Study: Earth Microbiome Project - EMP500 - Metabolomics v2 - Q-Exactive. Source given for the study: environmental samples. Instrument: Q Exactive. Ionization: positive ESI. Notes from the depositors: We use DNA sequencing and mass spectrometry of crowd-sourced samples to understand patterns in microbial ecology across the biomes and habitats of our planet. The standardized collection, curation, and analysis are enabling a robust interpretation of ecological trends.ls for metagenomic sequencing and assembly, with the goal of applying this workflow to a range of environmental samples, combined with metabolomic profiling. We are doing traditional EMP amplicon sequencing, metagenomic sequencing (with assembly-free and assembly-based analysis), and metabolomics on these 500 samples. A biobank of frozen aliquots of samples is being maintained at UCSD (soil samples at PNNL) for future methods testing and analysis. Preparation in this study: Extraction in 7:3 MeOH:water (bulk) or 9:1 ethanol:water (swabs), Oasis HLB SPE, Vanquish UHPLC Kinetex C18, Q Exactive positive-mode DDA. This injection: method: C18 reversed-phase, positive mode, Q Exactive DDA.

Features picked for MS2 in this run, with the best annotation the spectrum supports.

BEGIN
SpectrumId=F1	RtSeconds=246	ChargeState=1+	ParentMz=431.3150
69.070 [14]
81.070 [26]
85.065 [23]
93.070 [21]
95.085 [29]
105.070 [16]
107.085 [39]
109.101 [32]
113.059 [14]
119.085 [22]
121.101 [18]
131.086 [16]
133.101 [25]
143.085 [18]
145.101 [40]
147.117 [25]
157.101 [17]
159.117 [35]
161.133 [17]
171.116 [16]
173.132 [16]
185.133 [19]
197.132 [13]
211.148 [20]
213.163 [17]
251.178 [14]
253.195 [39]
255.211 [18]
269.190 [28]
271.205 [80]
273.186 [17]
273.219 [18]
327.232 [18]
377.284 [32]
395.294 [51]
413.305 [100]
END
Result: No annotation.

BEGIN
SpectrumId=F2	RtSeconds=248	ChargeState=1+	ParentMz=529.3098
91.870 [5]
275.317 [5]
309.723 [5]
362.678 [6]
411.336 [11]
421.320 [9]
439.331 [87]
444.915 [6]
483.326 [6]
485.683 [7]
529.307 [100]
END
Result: No confident match or formula.

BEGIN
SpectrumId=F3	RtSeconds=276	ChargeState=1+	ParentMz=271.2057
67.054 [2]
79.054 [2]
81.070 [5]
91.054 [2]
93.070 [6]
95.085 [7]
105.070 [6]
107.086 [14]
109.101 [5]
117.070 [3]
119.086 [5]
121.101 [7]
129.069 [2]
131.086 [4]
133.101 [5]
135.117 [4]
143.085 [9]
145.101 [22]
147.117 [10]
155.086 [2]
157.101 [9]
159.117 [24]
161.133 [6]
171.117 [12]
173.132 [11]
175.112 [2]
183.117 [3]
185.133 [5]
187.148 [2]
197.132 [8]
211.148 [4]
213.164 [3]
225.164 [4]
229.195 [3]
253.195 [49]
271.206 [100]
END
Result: Peaks explained: 253.195 C19H25+, 159.117 C12H15+, 145.101 C11H13+, 107.086 C8H11+. Ion formula C19H27O+; adduct and structure open. Likely class: Steroids and steroid derivatives.

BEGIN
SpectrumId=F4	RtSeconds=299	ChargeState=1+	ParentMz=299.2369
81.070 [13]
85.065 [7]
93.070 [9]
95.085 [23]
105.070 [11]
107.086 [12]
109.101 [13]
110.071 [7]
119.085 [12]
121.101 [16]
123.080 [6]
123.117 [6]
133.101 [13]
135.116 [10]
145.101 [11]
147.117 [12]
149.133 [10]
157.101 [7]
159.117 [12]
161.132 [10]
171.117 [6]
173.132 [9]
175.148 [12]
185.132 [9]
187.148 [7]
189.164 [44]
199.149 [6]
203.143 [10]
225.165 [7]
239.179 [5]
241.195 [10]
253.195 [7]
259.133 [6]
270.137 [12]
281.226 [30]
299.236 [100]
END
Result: Fragment formulas: 281.226 C21H29+, 189.164 C14H21+, 133.101 C10H13+, 109.101 C8H13+, 95.085 C7H11+, 81.070 C6H9+. Ion formula C21H31O+; adduct and structure open. Likely class: Steroids and steroid derivatives.

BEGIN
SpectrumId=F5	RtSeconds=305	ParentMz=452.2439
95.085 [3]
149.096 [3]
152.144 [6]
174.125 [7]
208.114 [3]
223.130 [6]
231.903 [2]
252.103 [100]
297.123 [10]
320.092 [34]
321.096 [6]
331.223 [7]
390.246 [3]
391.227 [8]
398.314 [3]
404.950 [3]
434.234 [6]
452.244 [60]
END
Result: Unassigned.

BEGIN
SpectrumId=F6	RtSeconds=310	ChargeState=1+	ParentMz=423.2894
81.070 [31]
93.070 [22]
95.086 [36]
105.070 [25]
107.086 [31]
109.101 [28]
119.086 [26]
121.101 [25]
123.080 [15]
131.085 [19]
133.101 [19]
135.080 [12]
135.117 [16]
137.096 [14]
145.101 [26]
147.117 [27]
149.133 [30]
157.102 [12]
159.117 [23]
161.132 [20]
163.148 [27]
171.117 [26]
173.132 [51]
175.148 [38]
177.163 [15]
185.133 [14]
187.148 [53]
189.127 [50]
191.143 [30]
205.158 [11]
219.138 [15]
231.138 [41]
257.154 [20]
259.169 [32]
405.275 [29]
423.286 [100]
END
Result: Unknown.

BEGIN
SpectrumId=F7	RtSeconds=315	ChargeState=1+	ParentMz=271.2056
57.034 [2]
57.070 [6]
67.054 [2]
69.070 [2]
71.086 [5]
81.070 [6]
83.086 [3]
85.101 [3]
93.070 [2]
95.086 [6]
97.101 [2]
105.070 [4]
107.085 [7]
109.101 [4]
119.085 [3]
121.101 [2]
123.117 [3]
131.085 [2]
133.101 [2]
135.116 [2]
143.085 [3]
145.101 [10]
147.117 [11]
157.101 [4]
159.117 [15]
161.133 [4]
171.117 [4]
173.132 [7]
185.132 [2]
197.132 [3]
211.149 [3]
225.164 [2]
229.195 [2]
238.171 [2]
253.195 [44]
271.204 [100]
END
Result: Fragment formulas: 253.195 C19H25+, 173.132 C13H17+, 159.117 C12H15+, 147.117 C11H15+, 145.101 C11H13+, 107.085 C8H11+. Ion formula C19H27O+; adduct and structure open. Likely class: Steroids and steroid derivatives.

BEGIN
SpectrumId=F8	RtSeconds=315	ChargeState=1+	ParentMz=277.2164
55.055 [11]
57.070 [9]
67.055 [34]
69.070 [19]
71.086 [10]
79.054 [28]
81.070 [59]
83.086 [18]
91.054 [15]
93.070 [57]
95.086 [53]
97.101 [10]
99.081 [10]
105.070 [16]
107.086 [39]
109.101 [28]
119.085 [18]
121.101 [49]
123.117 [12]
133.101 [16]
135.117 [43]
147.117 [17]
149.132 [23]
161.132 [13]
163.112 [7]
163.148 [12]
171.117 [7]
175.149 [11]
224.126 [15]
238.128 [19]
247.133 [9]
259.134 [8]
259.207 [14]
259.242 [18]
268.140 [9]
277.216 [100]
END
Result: Main product ions: 93.070 C7H9+, 81.070 C6H9+. Ion formula C18H29O2+; adduct and structure open.

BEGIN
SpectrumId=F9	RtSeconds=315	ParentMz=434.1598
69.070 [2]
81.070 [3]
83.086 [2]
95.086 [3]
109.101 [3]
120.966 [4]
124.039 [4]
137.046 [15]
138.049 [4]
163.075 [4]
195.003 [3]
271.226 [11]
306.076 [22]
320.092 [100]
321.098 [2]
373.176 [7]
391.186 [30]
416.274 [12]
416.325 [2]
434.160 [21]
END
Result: No confident match or formula.

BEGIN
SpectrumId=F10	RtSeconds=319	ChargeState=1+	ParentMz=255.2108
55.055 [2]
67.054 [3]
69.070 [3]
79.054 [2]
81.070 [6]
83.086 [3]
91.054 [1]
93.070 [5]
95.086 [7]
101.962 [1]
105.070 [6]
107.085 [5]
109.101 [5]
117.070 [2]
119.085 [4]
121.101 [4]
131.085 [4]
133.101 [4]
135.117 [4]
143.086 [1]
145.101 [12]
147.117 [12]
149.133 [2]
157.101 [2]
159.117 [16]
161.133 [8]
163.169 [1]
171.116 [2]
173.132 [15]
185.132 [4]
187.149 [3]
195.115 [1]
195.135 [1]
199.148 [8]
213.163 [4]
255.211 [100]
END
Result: Peaks explained: 173.132 C13H17+, 159.117 C12H15+. Ion formula C19H27+; adduct and structure open. Likely class: Steroids and steroid derivatives.

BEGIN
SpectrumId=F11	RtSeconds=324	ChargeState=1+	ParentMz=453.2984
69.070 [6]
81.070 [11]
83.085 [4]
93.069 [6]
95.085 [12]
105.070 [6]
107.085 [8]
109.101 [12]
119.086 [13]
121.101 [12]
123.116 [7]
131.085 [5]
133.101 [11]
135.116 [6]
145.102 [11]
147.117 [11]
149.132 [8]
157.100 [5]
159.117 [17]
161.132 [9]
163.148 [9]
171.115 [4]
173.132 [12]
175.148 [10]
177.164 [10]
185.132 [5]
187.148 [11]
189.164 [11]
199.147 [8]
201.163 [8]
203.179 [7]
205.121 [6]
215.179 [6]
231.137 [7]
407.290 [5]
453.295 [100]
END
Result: Not annotated.

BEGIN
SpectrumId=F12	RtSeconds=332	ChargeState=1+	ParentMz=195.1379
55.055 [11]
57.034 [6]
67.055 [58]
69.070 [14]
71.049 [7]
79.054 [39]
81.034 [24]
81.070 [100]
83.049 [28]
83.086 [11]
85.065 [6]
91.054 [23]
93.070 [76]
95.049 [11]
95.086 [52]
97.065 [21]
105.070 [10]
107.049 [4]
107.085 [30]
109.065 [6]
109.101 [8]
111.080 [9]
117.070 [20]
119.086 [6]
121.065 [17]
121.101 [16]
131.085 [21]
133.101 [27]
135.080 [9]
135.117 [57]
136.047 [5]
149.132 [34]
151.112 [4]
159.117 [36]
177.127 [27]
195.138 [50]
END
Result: Fragment formulas: 159.117 C12H15+, 95.086 C7H11+, 93.070 C7H9+, 81.070 C6H9+, 79.054 C6H7+, 67.055 C5H7+. Ion formula C12H19O2+; adduct and structure open.

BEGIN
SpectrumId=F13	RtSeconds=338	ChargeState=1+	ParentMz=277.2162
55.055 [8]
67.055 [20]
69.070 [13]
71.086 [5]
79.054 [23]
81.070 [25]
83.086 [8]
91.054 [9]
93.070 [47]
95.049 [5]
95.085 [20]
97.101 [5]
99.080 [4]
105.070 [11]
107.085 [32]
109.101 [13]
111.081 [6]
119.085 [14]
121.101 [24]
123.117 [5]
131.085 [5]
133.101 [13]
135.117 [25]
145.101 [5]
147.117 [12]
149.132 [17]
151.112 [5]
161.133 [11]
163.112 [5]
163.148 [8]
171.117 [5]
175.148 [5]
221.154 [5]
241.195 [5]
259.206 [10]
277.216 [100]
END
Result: Assigned ions: 107.085 C8H11+, 93.070 C7H9+. Ion formula C18H29O2+; adduct and structure open.

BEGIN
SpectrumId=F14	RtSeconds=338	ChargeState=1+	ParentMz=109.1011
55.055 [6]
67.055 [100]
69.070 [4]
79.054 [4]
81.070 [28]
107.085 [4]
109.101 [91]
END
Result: Peaks explained: 81.070 C6H9+, 67.055 C5H7+. Ion formula C8H13+; adduct and structure open.

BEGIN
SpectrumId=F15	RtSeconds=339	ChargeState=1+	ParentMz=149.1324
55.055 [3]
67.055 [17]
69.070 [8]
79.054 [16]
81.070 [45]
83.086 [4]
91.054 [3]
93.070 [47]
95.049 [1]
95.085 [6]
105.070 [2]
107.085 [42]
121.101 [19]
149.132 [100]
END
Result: Peaks explained: 107.085 C8H11+, 93.070 C7H9+, 81.070 C6H9+. Ion formula C11H17+; adduct and structure open.

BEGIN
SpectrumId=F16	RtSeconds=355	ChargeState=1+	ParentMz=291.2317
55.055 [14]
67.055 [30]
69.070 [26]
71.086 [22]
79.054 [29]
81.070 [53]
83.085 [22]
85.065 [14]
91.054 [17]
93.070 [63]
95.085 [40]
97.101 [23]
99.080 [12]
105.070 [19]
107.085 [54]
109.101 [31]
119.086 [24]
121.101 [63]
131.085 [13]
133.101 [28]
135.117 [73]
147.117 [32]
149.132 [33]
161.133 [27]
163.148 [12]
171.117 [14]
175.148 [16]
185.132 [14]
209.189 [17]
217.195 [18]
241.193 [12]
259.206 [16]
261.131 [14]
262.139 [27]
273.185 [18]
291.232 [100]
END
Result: Main product ions: 149.132 C11H17+, 147.117 C11H15+, 107.085 C8H11+, 95.085 C7H11+, 93.070 C7H9+, 81.070 C6H9+. Ion formula C19H31O2+; adduct and structure open. Likely class: Fatty Acyls.

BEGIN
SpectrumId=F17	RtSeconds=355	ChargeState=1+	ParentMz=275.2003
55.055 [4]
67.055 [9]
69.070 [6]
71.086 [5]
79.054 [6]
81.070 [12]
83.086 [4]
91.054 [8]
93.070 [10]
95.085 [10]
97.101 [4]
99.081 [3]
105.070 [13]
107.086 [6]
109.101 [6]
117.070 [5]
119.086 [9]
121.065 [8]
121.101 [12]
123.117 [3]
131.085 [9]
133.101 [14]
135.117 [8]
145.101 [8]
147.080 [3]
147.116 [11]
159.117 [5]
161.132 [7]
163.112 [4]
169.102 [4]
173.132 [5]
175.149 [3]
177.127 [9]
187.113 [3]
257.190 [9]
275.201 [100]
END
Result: Peaks explained: 147.116 C11H15+, 133.101 C10H13+, 105.070 C8H9+, 95.085 C7H11+, 93.070 C7H9+, 81.070 C6H9+. Ion formula C18H27O2+; adduct and structure open. Likely class: Fatty Acyls.

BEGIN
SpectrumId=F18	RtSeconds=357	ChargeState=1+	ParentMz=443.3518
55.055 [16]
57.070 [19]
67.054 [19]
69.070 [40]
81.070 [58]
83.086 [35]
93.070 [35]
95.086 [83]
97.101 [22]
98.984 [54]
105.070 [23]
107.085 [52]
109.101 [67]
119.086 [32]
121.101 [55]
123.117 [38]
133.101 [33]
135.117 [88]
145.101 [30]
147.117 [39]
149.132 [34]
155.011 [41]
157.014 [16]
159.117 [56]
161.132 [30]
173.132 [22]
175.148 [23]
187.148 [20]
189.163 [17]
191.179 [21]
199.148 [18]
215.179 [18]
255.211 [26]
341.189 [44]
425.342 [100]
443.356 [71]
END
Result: No confident match or formula.
